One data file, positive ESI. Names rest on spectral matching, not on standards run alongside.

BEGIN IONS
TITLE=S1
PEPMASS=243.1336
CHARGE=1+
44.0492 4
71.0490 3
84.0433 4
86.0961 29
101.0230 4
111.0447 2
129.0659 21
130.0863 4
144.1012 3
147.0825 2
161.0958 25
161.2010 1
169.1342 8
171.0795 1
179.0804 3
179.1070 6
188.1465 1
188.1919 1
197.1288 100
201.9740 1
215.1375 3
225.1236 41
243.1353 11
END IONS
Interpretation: Ion C11H19N2O4+, likely [M+H]+ of C11H18N2O4; structure open. Likely class: Carboxylic acids and derivatives. Confidence 0.80. Retention 3.3 min.
Possible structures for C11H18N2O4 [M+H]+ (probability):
3-(5-butan-2-yl-3,6-dioxopiperazin-2-yl)propanoic acid, CCC(C)C1NC(=O)C(CCC(=O)O)NC1=O: 7%
PyroglutamylIsoleucine, CCC(C)C(NC(=O)C1CCC(=O)N1)C(=O)O: 6%
Pyroglutamylleucine, CC(C)CC(NC(=O)C1CCC(=O)N1)C(=O)O: 5%
other: 82%
Peak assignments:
84.0433: C4H6NO+
86.0961: C5H12N+
129.0659: C5H9N2O2+
197.1288: C10H17N2O2+
225.1236: C11H17N2O3+
243.1353: precursor

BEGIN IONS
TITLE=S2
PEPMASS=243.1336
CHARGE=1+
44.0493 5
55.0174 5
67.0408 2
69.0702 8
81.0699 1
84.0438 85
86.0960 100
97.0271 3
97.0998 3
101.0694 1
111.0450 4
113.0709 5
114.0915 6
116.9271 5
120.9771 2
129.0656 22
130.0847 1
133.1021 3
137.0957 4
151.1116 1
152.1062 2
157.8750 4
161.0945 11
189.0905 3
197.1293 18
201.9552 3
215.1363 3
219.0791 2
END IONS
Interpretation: Ion formula C11H19N2O4+; adduct and structure open. Likely class: Carboxylic acids and derivatives. Confidence 1.00. Retention 3.3 min.
Peak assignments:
44.0493: C2H6N+
55.0174: C3H3O+
69.0702: C5H9+
84.0438: C4H6NO+
86.0960: C5H12N+
113.0709: C5H9N2O+
114.0915: C6H12NO+
129.0656: C5H9N2O2+
137.0957: C9H13O+

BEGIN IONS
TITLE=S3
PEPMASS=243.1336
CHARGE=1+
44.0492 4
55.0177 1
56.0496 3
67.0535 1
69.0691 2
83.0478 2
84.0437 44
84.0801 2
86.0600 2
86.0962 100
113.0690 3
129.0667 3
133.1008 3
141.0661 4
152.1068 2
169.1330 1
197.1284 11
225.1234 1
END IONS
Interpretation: Ion formula C11H19N2O4+; adduct and structure open. Likely class: Carboxylic acids and derivatives. Confidence 1.00. Retention 3.4 min.
Peak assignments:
84.0437: C4H6NO+
86.0962: C5H12N+
141.0661: C6H9N2O2+
197.1284: C10H17N2O2+

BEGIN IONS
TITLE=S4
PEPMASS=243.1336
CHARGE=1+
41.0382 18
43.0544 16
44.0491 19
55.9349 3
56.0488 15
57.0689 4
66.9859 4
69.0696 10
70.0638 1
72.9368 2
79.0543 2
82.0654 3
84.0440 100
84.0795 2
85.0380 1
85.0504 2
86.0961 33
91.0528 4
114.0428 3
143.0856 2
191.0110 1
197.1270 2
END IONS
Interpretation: Ion C11H19N2O4+, likely [M+H]+ of C11H18N2O4; structure open. Likely class: Carboxylic acids and derivatives. Confidence 0.72. Retention 3.4 min.
Possible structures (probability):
Pyroglutamylleucine, CC(C)CC(NC(=O)C1CCC(=O)N1)C(=O)O as [M+H]+: 16%
CC(C)CC1NC(=O)C(CCC(=O)O)NC1=O as [M+H]+: 4%
Glu-Leu, CC(C)CC(NC(=O)C(N)CCC(=O)O)C(=O)O as [M+H-H2O]+: 3%
other: 77%
Peak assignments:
41.0382: C3H5+
43.0544: C3H7+
44.0491: C2H6N+
56.0488: C3H6N+
57.0689: C4H9+
69.0696: C5H9+
84.0440: C4H6NO+
86.0961: C5H12N+

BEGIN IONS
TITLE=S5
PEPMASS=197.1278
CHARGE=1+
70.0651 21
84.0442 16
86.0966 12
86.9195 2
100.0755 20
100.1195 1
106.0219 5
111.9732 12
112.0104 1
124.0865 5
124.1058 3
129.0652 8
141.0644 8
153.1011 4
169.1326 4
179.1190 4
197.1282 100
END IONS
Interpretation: Ion formula C10H17N2O2+; adduct and structure open. Likely class: Carboxylic acids and derivatives. Possibly formed in the source. Confidence 0.99. Retention 3.4 min.
Peak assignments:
70.0651: C4H8N+
84.0442: C4H6NO+
86.0966: C5H12N+
100.0755: C5H10NO+
129.0652: C5H9N2O2+
153.1011: C8H13N2O+
169.1326: C9H17N2O+
197.1282: precursor

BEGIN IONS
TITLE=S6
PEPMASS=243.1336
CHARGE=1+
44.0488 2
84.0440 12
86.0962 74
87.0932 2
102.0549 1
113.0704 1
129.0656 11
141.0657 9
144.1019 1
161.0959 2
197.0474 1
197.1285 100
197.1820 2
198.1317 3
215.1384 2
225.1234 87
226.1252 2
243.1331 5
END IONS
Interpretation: Ion C11H19N2O4+, likely [M+H]+ of C11H18N2O4; structure open. Likely class: Carboxylic acids and derivatives. Confidence 0.83. Retention 3.4 min.
Possible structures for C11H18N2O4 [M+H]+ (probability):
3-(5-butan-2-yl-3,6-dioxopiperazin-2-yl)propanoic acid, CCC(C)C1NC(=O)C(CCC(=O)O)NC1=O: 7%
PyroglutamylIsoleucine, CCC(C)C(NC(=O)C1CCC(=O)N1)C(=O)O: 6%
Pyroglutamylleucine, CC(C)CC(NC(=O)C1CCC(=O)N1)C(=O)O: 5%
other: 82%
Peak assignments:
84.0440: C4H6NO+
86.0962: C5H12N+
129.0656: C5H9N2O2+
141.0657: C6H9N2O2+
197.1285: C10H17N2O2+
225.1234: C11H17N2O3+
243.1331: precursor

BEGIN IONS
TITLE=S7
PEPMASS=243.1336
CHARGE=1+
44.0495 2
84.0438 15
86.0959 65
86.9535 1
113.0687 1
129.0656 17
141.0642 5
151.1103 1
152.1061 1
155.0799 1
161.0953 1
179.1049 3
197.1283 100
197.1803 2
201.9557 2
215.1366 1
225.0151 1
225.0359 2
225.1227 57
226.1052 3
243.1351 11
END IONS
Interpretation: Ion C11H19N2O4+, likely [M+H]+ of C11H18N2O4; structure open. Likely class: Carboxylic acids and derivatives. Confidence 0.83. Retention 3.4 min.
Possible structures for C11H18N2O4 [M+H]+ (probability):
3-(5-butan-2-yl-3,6-dioxopiperazin-2-yl)propanoic acid, CCC(C)C1NC(=O)C(CCC(=O)O)NC1=O: 7%
PyroglutamylIsoleucine, CCC(C)C(NC(=O)C1CCC(=O)N1)C(=O)O: 6%
Pyroglutamylleucine, CC(C)CC(NC(=O)C1CCC(=O)N1)C(=O)O: 5%
other: 82%
Peak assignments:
84.0438: C4H6NO+
86.0959: C5H12N+
129.0656: C5H9N2O2+
197.1283: C10H17N2O2+
225.1227: C11H17N2O3+
243.1351: precursor

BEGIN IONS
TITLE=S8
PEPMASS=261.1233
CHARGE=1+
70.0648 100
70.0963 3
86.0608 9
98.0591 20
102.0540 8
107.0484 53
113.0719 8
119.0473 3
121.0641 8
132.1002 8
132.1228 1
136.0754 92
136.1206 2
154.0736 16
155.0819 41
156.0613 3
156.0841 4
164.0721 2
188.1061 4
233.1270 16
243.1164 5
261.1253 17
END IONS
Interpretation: cyclo(tyrosyl-prolyl), C14H16N2O3, [M+H]+, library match (level 2). SMILES O=C1C(Cc2ccc(O)cc2)N=C(O)C2CCCN12. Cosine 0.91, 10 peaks. Retention 3.4 min.
Peak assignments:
70.0648: C4H8N+ pyrrolinium (proline/pyrrolidine immonium)
98.0591: C5H8NO+
107.0484: C7H7O+ hydroxybenzyl
136.0754: C8H10NO+ tyrosine immonium
154.0736: C7H10N2O2+•
155.0819: C7H11N2O2+ from *C1N=C(O)C2CCCN2C1=O
188.1061: C12H14NO+
233.1270: C13H17N2O2+
261.1253: precursor

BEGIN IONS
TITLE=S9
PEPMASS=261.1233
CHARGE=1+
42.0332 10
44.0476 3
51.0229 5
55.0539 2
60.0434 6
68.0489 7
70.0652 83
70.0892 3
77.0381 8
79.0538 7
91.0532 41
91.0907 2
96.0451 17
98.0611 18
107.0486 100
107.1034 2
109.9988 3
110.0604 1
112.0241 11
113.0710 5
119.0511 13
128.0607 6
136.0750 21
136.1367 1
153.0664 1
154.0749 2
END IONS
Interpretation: Formula C14H16N2O3, ion [M+H]+. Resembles cyclo(tyrosyl-prolyl) (C(c1ccc(O)cc1)C1N=C(O)C2CCCN2C1=O) but not peak for peak; possibly an isomer. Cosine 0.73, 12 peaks. Retention 3.4 min.
Peak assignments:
70.0652: C4H8N+
77.0381: C6H5+
79.0538: C6H7+
91.0532: C7H7+
107.0486: C7H7O+
110.0604: C6H8NO+
113.0710: C5H9N2O+
136.0750: C8H10NO+
153.0664: C7H9N2O2+

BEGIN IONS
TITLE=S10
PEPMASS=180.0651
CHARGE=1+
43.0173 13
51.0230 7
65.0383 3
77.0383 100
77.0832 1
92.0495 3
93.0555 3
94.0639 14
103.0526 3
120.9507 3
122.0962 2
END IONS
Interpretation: Ion C9H10NO3+, likely [M+H]+ of C9H9NO3; structure open. Confidence 0.98. Retention 3.5 min.
Possible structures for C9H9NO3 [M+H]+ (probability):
4-Acetamidobenzoic acid, CC(=O)Nc1ccc(C(=O)O)cc1: 34%
other: 66%
Peak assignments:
43.0173: C2H3O+
51.0230: C4H3+
77.0383: C6H5+
94.0639: C6H8N+

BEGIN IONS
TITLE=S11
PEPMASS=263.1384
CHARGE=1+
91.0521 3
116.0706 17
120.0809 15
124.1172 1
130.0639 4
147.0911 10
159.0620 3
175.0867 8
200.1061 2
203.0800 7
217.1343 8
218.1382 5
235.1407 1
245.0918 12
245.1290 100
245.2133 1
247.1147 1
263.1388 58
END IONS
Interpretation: Ion formula C14H19N2O3+; adduct and structure open. Confidence 1.00. Retention 3.5 min.
Peak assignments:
116.0706: C5H10NO2+
120.0809: C8H10N+
130.0639: C9H8N+
147.0911: C9H11N2+
175.0867: C10H11N2O+
203.0800: C11H11N2O2+
245.1290: C14H17N2O2+
263.1388: precursor

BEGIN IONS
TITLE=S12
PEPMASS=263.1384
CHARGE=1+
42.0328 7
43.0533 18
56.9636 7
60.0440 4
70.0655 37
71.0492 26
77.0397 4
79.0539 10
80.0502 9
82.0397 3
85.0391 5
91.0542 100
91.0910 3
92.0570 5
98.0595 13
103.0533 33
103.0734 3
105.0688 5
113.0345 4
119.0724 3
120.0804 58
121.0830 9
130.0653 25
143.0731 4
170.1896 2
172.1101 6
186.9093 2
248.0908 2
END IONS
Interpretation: Ion C14H19N2O3+, likely [M+H]+ of C14H18N2O3; structure open. Likely class: Carboxylic acids and derivatives. Confidence 0.92. Retention 3.5 min.
Possible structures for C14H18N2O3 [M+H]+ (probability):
O=C1NC(Cc2ccccc2)C(=O)NC1CCCO (in silico): 19%
CC(C)C1(O)NC(=O)C(Cc2ccccc2)NC1=O (in silico): 4%
other: 77%
Peak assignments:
42.0328: C2H4N+
43.0533: C3H7+
70.0655: C4H8N+
71.0492: C4H7O+
79.0539: C6H7+
80.0502: C5H6N+
85.0391: C3H5N2O+
91.0542: C7H7+
98.0595: C5H8NO+
103.0533: C8H7+
105.0688: C8H9+
113.0345: C4H5N2O2+
120.0804: C8H10N+
130.0653: C9H8N+

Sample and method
Organism: Aspergillus section Flavi
MS platform: Agilent Quadrupole Time-of-Flight LC/MS
Sample metadata: time: 7 days; medium: Czapek yeast agar (CYA); material: agar culture plugs; extract: isopropanol:ethyl acetate (1:3) with 1% formic acid
Dataset: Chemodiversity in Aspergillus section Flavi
